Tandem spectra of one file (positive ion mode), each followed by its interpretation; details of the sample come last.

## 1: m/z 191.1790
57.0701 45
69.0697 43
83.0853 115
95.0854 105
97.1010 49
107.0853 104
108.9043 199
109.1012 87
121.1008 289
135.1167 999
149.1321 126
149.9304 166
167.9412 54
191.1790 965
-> Composition C14H23+; not identified further. RT 14.2 min.
Peak formulas, by exact mass: 57.0701: C4H9+ | 69.0697: C5H9+ | 83.0853: C6H11+ | 95.0854: C7H11+ (loss of C7H12) | 97.1010: C7H13+ (loss of C7H10) | 107.0853: C8H11+ (loss of C6H12) | 109.1012: C8H13+ (loss of C6H10) | 121.1008: C9H13+ (loss of C5H10) | 135.1167: C10H15+ (loss of C4H8) | 149.1321: C11H17+ (loss of C3H6) | 191.1790: precursor

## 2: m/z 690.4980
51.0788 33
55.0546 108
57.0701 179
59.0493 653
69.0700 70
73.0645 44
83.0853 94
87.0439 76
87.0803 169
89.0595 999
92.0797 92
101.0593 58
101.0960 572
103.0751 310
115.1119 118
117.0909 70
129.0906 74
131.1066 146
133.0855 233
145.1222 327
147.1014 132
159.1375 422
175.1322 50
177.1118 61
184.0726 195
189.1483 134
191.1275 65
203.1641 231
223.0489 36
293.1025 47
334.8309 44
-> Likely formula C33H68O13 ([M+NH4]+, ion C33H72NO13+). RT 14.2 min.
Peak formulas, by exact mass: 55.0546: C4H7+ | 57.0701: C4H9+ | 59.0493: C3H7O+ | 69.0700: C5H9+ | 73.0645: C4H9O+ | 83.0853: C6H11+ | 87.0439: C4H7O2+ | 87.0803: C5H11O+ | 89.0595: C4H9O2+ | 101.0593: C5H9O2+ | 101.0960: C6H13O+ | 103.0751: C5H11O2+ | 115.1119: C7H15O+ | 117.0909: C6H13O2+ | 129.0906: C7H13O2+ | 131.1066: C7H15O2+ | 133.0855: C6H13O3+ | 145.1222: C8H17O2+ | 147.1014: C7H15O3+ | 159.1375: C9H19O2+ | 175.1322: C9H19O3+ | 177.1118: C8H17O4+ | 184.0726: C9H12O4+• | 189.1483: C10H21O3+ | 191.1275: C9H19O4+ | 203.1641: C11H23O3+ | 293.1025: C15H17O6+

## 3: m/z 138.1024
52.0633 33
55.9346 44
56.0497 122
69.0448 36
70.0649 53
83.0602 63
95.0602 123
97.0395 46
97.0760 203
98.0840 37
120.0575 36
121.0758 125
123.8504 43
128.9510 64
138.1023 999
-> Composition C7H12N3+; not identified further. RT 14.2 min.
Peak formulas, by exact mass: 56.0497: C3H6N+ (loss of C4H6N2) | 69.0448: C3H5N2+ (loss of C4H7N) | 70.0649: C4H8N+ (loss of C3H4N2) | 83.0602: C4H7N2+ (loss of C3H5N) | 95.0602: C5H7N2+ (loss of C2H5N) | 97.0760: C5H9N2+ (loss of C2H3N) | 121.0758: C7H9N2+ (loss of NH3) | 138.1023: precursor

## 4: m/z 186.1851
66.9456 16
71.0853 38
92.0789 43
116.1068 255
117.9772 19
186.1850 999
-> Likely formula C11H23NO ([M+H]+, ion C11H24NO+). RT 14.3 min.
Peak formulas, by exact mass: 71.0853: C5H11+ | 116.1068: C6H14NO+ (loss of C5H10) | 186.1850: precursor

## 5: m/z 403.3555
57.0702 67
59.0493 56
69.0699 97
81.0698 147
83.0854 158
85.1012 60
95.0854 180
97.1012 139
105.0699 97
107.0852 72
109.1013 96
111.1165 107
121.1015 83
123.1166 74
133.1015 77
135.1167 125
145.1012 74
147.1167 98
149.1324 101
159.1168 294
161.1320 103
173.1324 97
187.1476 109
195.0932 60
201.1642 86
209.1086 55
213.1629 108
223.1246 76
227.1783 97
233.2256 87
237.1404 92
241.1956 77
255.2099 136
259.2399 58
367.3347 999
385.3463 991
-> Likely formula C27H46O2 ([M+H]+, ion C27H47O2+). Class: Steroids and steroid derivatives. RT 14.6 min.
Peak formulas, by exact mass: 57.0702: C4H9+ | 59.0493: C3H7O+ | 69.0699: C5H9+ | 81.0698: C6H9+ | 83.0854: C6H11+ | 85.1012: C6H13+ | 95.0854: C7H11+ | 97.1012: C7H13+ | 105.0699: C8H9+ | 107.0852: C8H11+ | 109.1013: C8H13+ | 111.1165: C8H15+ | 121.1015: C9H13+ | 123.1166: C9H15+ | 133.1015: C10H13+ | 135.1167: C10H15+ | 145.1012: C11H13+ | 147.1167: C11H15+ | 149.1324: C11H17+ | 159.1168: C12H15+ | 161.1320: C12H17+ | 173.1324: C13H17+ | 187.1476: C14H19+ | 201.1642: C15H21+ | 213.1629: C16H21+ | 233.2256: C17H29+ | 367.3347: C27H43+ (loss of 2 H2O) | 385.3463: C27H45O+ (loss of H2O)
Ranked candidates for C27H46O2 [M+H]+: CC(C)CCCC(C)C1CCC2C3CC4OC45CC(O)CCC5(C)C3CCC12C (16%) | 4beta-hydroxy-cholesterol (LMST01010014), CC(C)CCCC(C)C1CCC2C3CC=C4C(O)C(O)CCC4(C)C3CCC12C (12%) | 5Alpha-Cholestan-3Beta-Ol-6-One, CC(C)CCCC(C)C1CCC2C3CC(=O)C4CC(O)CCC4(C)C3CCC12C (7%) | CC(C)CCCC(C)C1CC(O)C2C3=C(CCC12C)C1(C)CCC(O)CC1CC3 (5%) | CC(C)CCCC(C)C1CCC2C3CC(=O)C4CCC(O)CC4(C)C3CCC12C (3%) | something else (57%)

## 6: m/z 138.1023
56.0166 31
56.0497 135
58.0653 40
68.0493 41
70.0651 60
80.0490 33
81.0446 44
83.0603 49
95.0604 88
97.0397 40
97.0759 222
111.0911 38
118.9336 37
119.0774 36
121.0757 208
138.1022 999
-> Composition C7H12N3+; not identified further. RT 14.9 min.
Peak formulas, by exact mass: 56.0497: C3H6N+ (loss of C4H6N2) | 58.0653: C3H8N+ (loss of C4H4N2) | 68.0493: C4H6N+ (loss of C3H6N2) | 70.0651: C4H8N+ (loss of C3H4N2) | 80.0490: C5H6N+ (loss of C2H6N2) | 81.0446: C4H5N2+ (loss of C3H7N) | 83.0603: C4H7N2+ (loss of C3H5N) | 95.0604: C5H7N2+ (loss of C2H5N) | 97.0759: C5H9N2+ (loss of C2H3N) | 111.0911: C6H11N2+ (loss of HCN) | 121.0757: C7H9N2+ (loss of NH3) | 138.1022: precursor

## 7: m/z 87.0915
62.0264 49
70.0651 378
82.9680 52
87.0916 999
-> Likely formula C4H10N2 ([M+H]+, ion C4H11N2+). Class: Organonitrogen compounds. RT 16.3 min.
Peak formulas, by exact mass: 70.0651: C4H8N+ (loss of NH3) | 87.0916: precursor
Ranked candidates for C4H10N2 [M+H]+: 3-iminobutan-2-amine, CC(=N)C(C)N (26%) | 2-methylcyclopropane-1,1-diamine, CC1CC1(N)N (5%) | but-3-ene-2,2-diamine, C=CC(C)(N)N (4%) | something else (65%)

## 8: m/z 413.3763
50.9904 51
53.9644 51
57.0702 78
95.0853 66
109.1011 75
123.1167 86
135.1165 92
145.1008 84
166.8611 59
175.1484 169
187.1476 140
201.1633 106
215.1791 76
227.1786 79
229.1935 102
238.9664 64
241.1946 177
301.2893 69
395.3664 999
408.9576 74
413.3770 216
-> Composition C29H49O+; not identified further. RT 17.5 min.
Peak formulas, by exact mass: 57.0702: C4H9+ | 95.0853: C7H11+ | 109.1011: C8H13+ | 123.1167: C9H15+ | 135.1165: C10H15+ | 145.1008: C11H13+ | 175.1484: C13H19+ | 187.1476: C14H19+ | 201.1633: C15H21+ | 215.1791: C16H23+ | 227.1786: C17H23+ | 241.1946: C18H25+ | 301.2893: C22H37+ | 395.3664: C29H47+ (loss of H2O) | 413.3770: precursor
Ranked candidates for C29H48O [M+H]+: 4,4-dimethyl-8,14-cholestadien-3beta-ol, CC(C)CCCC(C)C1CC=C2C3=C(CCC21C)C1(C)CCC(O)C(C)(C)C1CC3 (17%) | Conicasterol, C=C1C(O)CCC2(C)C1CCC1=C3CCC(C(C)CCC(C)C(C)C)C3(C)CCC12 (6%) | CC(C)CCCC(C)C1CCC2(C)C3=CCC4C(C)C(O)CCC4(C)C3=CCC12C (5%) | C=C1C(=CC=C2CCCC3(C)C2CCC3C(C)CCCC(C)C)CC(O)CC1(C)C (4%) | something else (68%)

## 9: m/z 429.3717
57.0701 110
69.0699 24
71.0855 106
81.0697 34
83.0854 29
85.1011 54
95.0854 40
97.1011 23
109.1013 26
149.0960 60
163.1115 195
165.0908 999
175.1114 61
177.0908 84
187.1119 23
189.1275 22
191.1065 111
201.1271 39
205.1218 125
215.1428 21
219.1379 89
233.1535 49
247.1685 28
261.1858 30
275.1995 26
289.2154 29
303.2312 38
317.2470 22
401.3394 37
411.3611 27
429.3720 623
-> Composition C29H49O2+; not identified further. Class: Prenol lipids. RT 17.7 min.
Peak formulas, by exact mass: 57.0701: C4H9+ | 71.0855: C5H11+ | 85.1011: C6H13+ | 149.0960: C10H13O+ | 163.1115: C11H15O+ | 165.0908: C10H13O2+ | 175.1114: C12H15O+ | 177.0908: C11H13O2+ | 191.1065: C12H15O2+ | 205.1218: C13H17O2+ | 219.1379: C14H19O2+ | 233.1535: C15H21O2+ | 429.3720: precursor

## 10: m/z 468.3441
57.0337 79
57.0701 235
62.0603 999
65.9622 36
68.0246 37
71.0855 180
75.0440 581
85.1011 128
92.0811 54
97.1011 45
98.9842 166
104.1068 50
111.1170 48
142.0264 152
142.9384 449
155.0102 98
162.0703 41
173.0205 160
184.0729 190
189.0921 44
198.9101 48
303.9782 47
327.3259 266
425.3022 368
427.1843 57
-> Composition C23H51NO6P+; not identified further. Class: Glycerophospholipids. RT 18.0 min.
Peak formulas, by exact mass: 57.0337: C3H5O+ | 57.0701: C4H9+ | 62.0603: C2H8NO+ | 71.0855: C5H11+ | 75.0440: C3H7O2+ | 85.1011: C6H13+ | 97.1011: C7H13+ | 98.9842: H4O4P+ | 104.1068: C5H14NO+ | 111.1170: C8H15+ | 142.0264: C2H9NO4P+ | 155.0102: C3H8O5P+ | 173.0205: C3H10O6P+ | 184.0729: C5H15NO4P+ | 327.3259: C21H43O2+ | 425.3022: C21H46O6P+ (loss of C2H5N)

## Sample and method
Sample origin: Homo sapiens
Method: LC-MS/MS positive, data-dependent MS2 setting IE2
Material: cord serum
Project: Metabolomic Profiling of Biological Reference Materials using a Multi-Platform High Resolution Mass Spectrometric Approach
Keywords: Metabolomics, Biofluid
